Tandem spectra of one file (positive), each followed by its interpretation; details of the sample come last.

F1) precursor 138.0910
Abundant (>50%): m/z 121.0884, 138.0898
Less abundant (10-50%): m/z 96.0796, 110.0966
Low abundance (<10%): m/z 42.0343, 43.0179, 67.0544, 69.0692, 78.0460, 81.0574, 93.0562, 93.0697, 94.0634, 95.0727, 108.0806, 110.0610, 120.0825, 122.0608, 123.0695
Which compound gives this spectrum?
Fragment formulas: 110.0966 C7H12N+, 96.0796 C6H10N+. Likely formula C8H11NO ([M+H]+, ion C8H12NO+). (p = 0.72). RT 8895 s.
Structure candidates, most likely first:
- 25% 2,4,6-Trimethylpyridine 1-oxide, Cc1cc(C)[n+]([O-])c(C)c1 as [M+H]+
- 13% 1-hydroxy-2,4,5-trimethylpyridin-1-ium, Cc1cc(C)[n+](O)cc1C as [M]+
- 9% 1-hydroxy-2,3,6-trimethylpyridin-1-ium, Cc1ccc(C)[n+](O)c1C as [M]+
- 7% 1-hydroxy-2,3,4-trimethylpyridin-1-ium, Cc1cc[n+](O)c(C)c1C as [M]+
- 4% 2,3,5-trimethyl-1-oxidopyridin-1-ium, Cc1cc(C)c(C)[n+]([O-])c1 as [M+H]+
- 42% something else

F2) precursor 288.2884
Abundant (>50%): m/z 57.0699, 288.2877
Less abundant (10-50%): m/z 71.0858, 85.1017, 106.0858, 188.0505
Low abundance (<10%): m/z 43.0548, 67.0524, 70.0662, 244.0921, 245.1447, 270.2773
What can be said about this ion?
Composition C17H38NO2+; not identified further. (p = 1.00). RT 8896 s.

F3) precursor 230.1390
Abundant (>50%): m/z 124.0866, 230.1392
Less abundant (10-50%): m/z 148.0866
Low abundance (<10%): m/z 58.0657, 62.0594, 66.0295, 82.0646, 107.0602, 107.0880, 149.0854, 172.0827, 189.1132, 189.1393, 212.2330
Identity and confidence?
Assigned ions: 148.0866 C8H10N3+, 124.0866 C6H10N3+, 107.0602 C6H7N2+. Composition C12H16N5+; not identified further. Likely class: Diazines. (p = 0.94). RT 8912 s.

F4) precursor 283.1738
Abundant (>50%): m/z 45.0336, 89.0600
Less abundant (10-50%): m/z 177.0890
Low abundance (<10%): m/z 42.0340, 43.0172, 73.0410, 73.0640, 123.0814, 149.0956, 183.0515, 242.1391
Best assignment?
Fragment formulas: 89.0600 C4H9O2+, 45.0336 C2H5O+. Best structure, with high confidence: Hexaethylene glycol, OCCOCCOCCOCCOCCOCCO (C12H26O7, [M+H]+). Likely class: Organooxygen compounds. (p = 0.93). RT 8915 s.
Structure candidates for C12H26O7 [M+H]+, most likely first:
- 93% Hexaethylene glycol, OCCOCCOCCOCCOCCOCCO
- 7% something else

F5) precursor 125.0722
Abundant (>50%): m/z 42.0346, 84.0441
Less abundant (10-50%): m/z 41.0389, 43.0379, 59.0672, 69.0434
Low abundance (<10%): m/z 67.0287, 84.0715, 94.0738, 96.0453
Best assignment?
Peaks explained: 84.0441 C4H6NO+, 67.0287 C3H3N2+, 42.0346 C2H4N+, 41.0389 C3H5+. Composition C6H9N2O+; not identified further. (p = 0.91). RT 8916 s.

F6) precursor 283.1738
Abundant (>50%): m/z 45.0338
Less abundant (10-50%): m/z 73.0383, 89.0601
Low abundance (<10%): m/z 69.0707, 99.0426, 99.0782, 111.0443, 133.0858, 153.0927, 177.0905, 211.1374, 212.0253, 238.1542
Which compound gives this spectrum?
Main product ions: 89.0601 C4H9O2+, 45.0338 C2H5O+. Best structure, with high confidence: Hexaethylene glycol, OCCOCCOCCOCCOCCOCCO (C12H26O7, [M+H]+). (p = 0.93). RT 8916 s.
Structure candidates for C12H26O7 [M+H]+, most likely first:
- 93% Hexaethylene glycol, OCCOCCOCCOCCOCCOCCO
- 7% something else

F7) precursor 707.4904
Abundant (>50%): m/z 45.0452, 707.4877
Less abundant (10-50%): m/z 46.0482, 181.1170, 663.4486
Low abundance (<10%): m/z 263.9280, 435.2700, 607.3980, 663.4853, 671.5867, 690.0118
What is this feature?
Not annotated. RT 8918 s.

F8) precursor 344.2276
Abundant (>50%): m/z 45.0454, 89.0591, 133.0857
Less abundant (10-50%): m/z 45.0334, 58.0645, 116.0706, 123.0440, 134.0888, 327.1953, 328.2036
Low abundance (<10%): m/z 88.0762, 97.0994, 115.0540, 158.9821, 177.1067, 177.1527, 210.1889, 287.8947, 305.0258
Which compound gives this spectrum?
Fragments: 133.0857 C6H13O3+, 123.0440 C7H7O2+, 89.0591 C4H9O2+, 45.0334 C2H5O+. Best structure, with high confidence: heptaethylene glycol, OCCOCCOCCOCCOCCOCCOCCO (C14H30O8, [M+NH4]+). (p = 0.94). RT 8919 s.
Structure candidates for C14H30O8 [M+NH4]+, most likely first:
- 94% heptaethylene glycol, OCCOCCOCCOCCOCCOCCOCCO
- 6% something else

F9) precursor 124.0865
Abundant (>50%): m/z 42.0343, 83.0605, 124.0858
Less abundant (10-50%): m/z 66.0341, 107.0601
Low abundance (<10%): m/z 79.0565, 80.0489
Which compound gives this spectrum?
Fragments: 107.0601 C6H7N2+, 83.0605 C4H7N2+, 42.0343 C2H4N+. Composition C6H10N3+; not identified further. (p = 1.00). RT 8920 s.

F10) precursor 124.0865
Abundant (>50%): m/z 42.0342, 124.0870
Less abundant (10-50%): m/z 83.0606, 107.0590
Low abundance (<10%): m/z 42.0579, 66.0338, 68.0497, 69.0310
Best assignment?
Peaks explained: 83.0606 C4H7N2+, 42.0342 C2H4N+. Composition C6H10N3+; not identified further. (p = 1.00). RT 8921 s.

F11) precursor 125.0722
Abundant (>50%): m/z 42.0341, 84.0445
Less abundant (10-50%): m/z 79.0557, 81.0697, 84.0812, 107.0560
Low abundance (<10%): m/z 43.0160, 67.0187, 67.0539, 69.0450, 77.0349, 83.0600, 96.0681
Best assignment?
Peaks explained: 84.0445 C4H6NO+, 83.0600 C4H7N2+, 67.0187 C4H3O+, 42.0341 C2H4N+. Composition C6H9N2O+; not identified further. (p = 0.92). RT 8923 s.

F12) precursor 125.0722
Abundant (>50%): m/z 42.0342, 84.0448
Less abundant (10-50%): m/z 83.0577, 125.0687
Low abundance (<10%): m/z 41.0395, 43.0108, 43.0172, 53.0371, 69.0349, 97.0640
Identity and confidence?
Peaks explained: 84.0448 C4H6NO+, 42.0342 C2H4N+, 41.0395 C3H5+. Composition C6H9N2O+; not identified further. (p = 0.91). RT 8926 s.

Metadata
Source: Homo sapiens
MS platform: 6545 Q-TOF LC/MS
Title: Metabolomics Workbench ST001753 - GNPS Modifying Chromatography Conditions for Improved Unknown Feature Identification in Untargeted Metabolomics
Keywords: GNPS
Accession: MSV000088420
